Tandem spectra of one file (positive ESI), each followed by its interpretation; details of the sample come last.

spec = Spectrum(spectrum="F1", parentMz=908.8649, charge="1+", mzs=[495.4427, 523.4712, 551.5004, 579.5342, 607.5637, 635.5955, 663.6274, 691.6536, 908.8607], intensities=[16, 59, 89, 60, 352, 246, 68, 22, 999], ann=["C31H59O4+", "C33H63O4+", "", "C37H71O4+", "C39H75O4+", "C41H79O4+", "C43H83O4+", "", "C57H114NO6+ precursor"])
Interpretation: Lipid: TG 54:0 (C57H110O6, [M+NH4]+). It comes off at 672 s.

spec = Spectrum(spectrum="F2", parentMz=988.9254, charge="1+", mzs=[575.5015, 603.5329, 631.5631, 659.5955, 687.6254, 689.6424, 691.6571, 715.6547, 971.8971, 988.9226], intensities=[46, 245, 18, 16, 97, 296, 128, 54, 12, 999], ann=["C37H67O4+", "C39H71O4+", "", "C43H79O4+", "", "C45H85O4+", "C45H87O4+", "", "C63H119O6+ (NH3 lost)", "C63H122NO6+ precursor"])
Interpretation: Level 3: TG 60:2 | C63H118O6 | [M+NH4]+. It comes off at 689 s.

spec = Spectrum(spectrum="F3", parentMz=656.6320, charge="1+", mzs=[281.0126, 309.0449, 337.0769, 369.3512, 579.3347, 591.3743, 621.4167, 639.4220, 656.6311], intensities=[69, 219, 53, 999, 49, 245, 73, 59, 110], ann=["", "", "", "C27H45+", "", "", "", "", "C44H82NO2+ precursor"])
Interpretation: [M+NH4]+ of CE 17:0, C44H78O2 (rule-based lipid annotation). It comes off at 666 s.

spec = Spectrum(spectrum="F4", parentMz=906.8461, charge="1+", mzs=[577.5164, 605.5479, 607.5635, 633.5786, 906.8444], intensities=[94, 672, 447, 122, 999], ann=["", "C39H73O4+", "C39H75O4+", "", "C57H112NO6+ precursor"])
Interpretation: [M+NH4]+ of TG 54:1, C57H108O6 (rule-based lipid annotation). It comes off at 660 s.

spec = Spectrum(spectrum="F5", parentMz=1014.9409, charge="1+", mzs=[601.5171, 629.5482, 713.6410, 715.6569, 717.6729, 997.9137, 1014.9399], intensities=[214, 15, 11, 215, 200, 34, 999], ann=["C39H69O4+", "C41H73O4+", "", "C47H87O4+", "C47H89O4+", "C65H121O6+ (NH3 lost)", "C65H124NO6+ precursor"])
Interpretation: Level 3: TG 62:3 | C65H120O6 | [M+NH4]+. It comes off at 692 s.

spec = Spectrum(spectrum="F6", parentMz=932.8628, charge="1+", mzs=[575.5004, 577.5175, 603.5326, 605.5480, 631.5635, 633.5788, 635.5944, 659.5943, 661.6093, 915.8373, 932.8591], intensities=[227, 17, 247, 44, 148, 315, 279, 244, 18, 21, 999], ann=["", "C37H69O4+", "C39H71O4+", "C39H73O4+", "C41H75O4+", "", "", "", "", "C59H111O6+ (NH3 lost)", "C59H114NO6+ precursor"])
Interpretation: Level 3: TG 56:2 | C59H110O6 | [M+NH4]+. Only the total of carbons and double bonds is known. It comes off at 660 s.

spec = Spectrum(spectrum="F7", parentMz=696.6633, charge="1+", mzs=[369.3514, 579.5411, 581.5408, 696.6635], intensities=[999, 57, 527, 279], ann=["C27H45+", "", "", "C47H86NO2+ precursor"])
Interpretation: CE 20:1, C47H82O2, [M+NH4]+; cholesteryl ester by its class-specific fragments. Double-bond position and branching are not determined. It comes off at 671 s.

spec = Spectrum(spectrum="F8", parentMz=960.8949, charge="1+", mzs=[575.5026, 577.5176, 603.5343, 659.5960, 661.6118, 663.6277, 687.6272, 689.6417, 943.8623, 960.8942], intensities=[150, 11, 100, 50, 130, 180, 159, 18, 7, 999], ann=["C37H67O4+", "C37H69O4+", "C39H71O4+", "C43H79O4+", "C43H81O4+", "C43H83O4+", "C45H83O4+", "C45H85O4+", "", "C61H118NO6+ precursor"])
Interpretation: [M+NH4]+ of TG 58:2, C61H114O6 (rule-based lipid annotation). Sum composition; the individual chains are not resolved. It comes off at 676 s.

spec = Spectrum(spectrum="F9", parentMz=962.9089, charge="1+", mzs=[549.4854, 577.5171, 605.5486, 661.6097, 663.6262, 689.6417, 962.9067], intensities=[13, 221, 87, 89, 268, 231, 999], ann=["C35H65O4+", "C37H69O4+", "C39H73O4+", "", "C43H83O4+", "C45H85O4+", "C61H120NO6+ precursor"])
Interpretation: triacylglycerol; TG 58:1; C61H116O6; [M+NH4]+. It comes off at 688 s.

spec = Spectrum(spectrum="F10", parentMz=958.8768, charge="1+", mzs=[573.4886, 601.5178, 603.5327, 657.5804, 659.5959, 661.6119, 663.6286, 685.6095, 687.6252, 941.8500, 958.8771], intensities=[21, 301, 16, 17, 298, 284, 16, 21, 17, 53, 999], ann=["C37H65O4+", "C39H69O4+", "C39H71O4+", "C43H77O4+", "C43H79O4+", "C43H81O4+", "C43H83O4+", "", "", "C61H113O6+ (NH3 lost)", "C61H116NO6+ precursor"])
Interpretation: triacylglycerol; TG 58:3; C61H112O6; [M+NH4]+. It comes off at 663 s.

spec = Spectrum(spectrum="F11", parentMz=946.8764, charge="1+", mzs=[547.4699, 561.4883, 575.5002, 577.5182, 589.5186, 603.5356, 605.5505, 645.5799, 647.5967, 649.6083, 659.5964, 661.6129, 673.6099, 675.6276, 687.6295, 701.6460, 946.8766], intensities=[8, 10, 117, 31, 14, 33, 14, 29, 87, 171, 10, 7, 155, 18, 11, 9, 999], ann=["C35H63O4+", "C36H65O4+", "", "C37H69O4+", "C38H69O4+", "C39H71O4+", "C39H73O4+", "C42H77O4+", "C42H79O4+", "", "C43H79O4+", "C43H81O4+", "", "C44H83O4+", "C45H83O4+", "C46H85O4+", "C60H116NO6+ precursor"])
Interpretation: [M+NH4]+ of TG 57:2, C60H112O6 (rule-based lipid annotation). It comes off at 668 s.

spec = Spectrum(spectrum="F12", parentMz=920.8644, charge="1+", mzs=[369.3526, 549.4871, 551.5031, 575.4937, 577.5183, 579.5311, 605.5502, 607.5630, 619.5634, 621.5789, 622.5591, 623.5744, 646.5762, 647.5948, 649.5851, 663.6264, 835.6639, 920.8541], intensities=[29, 27, 57, 20, 48, 29, 20, 28, 82, 81, 25, 52, 24, 175, 99, 29, 21, 999], ann=["C27H45+", "C35H65O4+", "C35H67O4+", "", "C37H69O4+", "", "C39H73O4+", "", "C40H75O4+", "C40H77O4+", "", "", "", "C42H79O4+", "", "C43H83O4+", "", "C58H114NO6+ precursor"])
Interpretation: [M+NH4]+ of TG 55:1, C58H110O6 (rule-based lipid annotation). Only the total of carbons and double bonds is known. It comes off at 668 s.

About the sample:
Run type: pooled QC
Method: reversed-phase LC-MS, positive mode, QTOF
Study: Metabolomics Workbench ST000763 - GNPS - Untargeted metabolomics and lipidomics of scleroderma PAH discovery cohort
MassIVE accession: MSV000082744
